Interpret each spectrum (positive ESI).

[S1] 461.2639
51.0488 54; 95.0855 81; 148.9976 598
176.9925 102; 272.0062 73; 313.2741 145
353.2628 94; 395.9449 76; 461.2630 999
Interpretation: Ion C21H43NaO7P+, likely [M+Na]+ of C21H43O7P; structure open. Class: Glycerophospholipids. (p = 0.93). Observed at 7.3 min.
Peak assignments: m/z 95.0855 C7H11+; m/z 148.9976 C2H7NaO4P+; m/z 176.9925 C3H7NaO5P+; m/z 313.2741 C19H37O3+ loss of C2H6NaO4P; m/z 461.2630 C21H43NaO7P+ precursor
Possible structures for C21H43O7P [M+Na]+ (probability): CCCCCCCCCCCCCCCC(=O)OCC(O)COP(=O)(O)OCC 21%; CCCCCCCCCCCCCCCC(=O)OCC(O)COP(=O)(OC)OC 21%; none of these 58%

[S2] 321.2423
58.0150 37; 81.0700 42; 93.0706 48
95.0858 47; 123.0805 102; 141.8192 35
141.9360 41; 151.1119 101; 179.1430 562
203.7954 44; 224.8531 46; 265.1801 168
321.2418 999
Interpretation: Ion formula C20H33O3+; adduct and structure open. (p = 0.99). Observed at 6.3 min.
Peak assignments: m/z 81.0700 C6H9+; m/z 93.0706 C7H9+; m/z 95.0858 C7H11+; m/z 123.0805 C8H11O+ loss of C12H22O2; m/z 151.1119 C10H15O+ loss of C10H18O2; m/z 179.1430 C12H19O+ loss of C8H14O2; m/z 265.1801 C16H25O3+ loss of C4H8; m/z 321.2418 C20H33O3+ precursor

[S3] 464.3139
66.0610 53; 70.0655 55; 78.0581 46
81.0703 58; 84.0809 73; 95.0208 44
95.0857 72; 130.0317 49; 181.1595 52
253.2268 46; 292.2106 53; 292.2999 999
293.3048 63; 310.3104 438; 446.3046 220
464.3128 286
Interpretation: Lipid LPE O-18:2 (C23H46NO6P, [M+H]+); chains and positions are not fixed. (p = 0.94). Observed at 6.6 min.
Peak assignments: m/z 70.0655 C4H8N+; m/z 81.0703 C6H9+; m/z 84.0809 C5H10N+; m/z 95.0857 C7H11+; m/z 181.1595 C12H21O+; m/z 292.2999 C20H38N+ loss of C3H9O6P; m/z 310.3104 C20H40NO+ loss of C3H7O5P; m/z 446.3046 C23H45NO5P+ loss of H2O; m/z 464.3128 C23H47NO6P+ precursor

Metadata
Species: Mus musculus
Mass spectrometer: Q Exactive
Preparation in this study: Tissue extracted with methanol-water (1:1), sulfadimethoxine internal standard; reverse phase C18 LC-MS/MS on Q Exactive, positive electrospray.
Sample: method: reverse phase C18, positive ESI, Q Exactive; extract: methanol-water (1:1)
Project: ABX 3D Mouse Plates 1-16
Tags: 3DMouse
MassIVE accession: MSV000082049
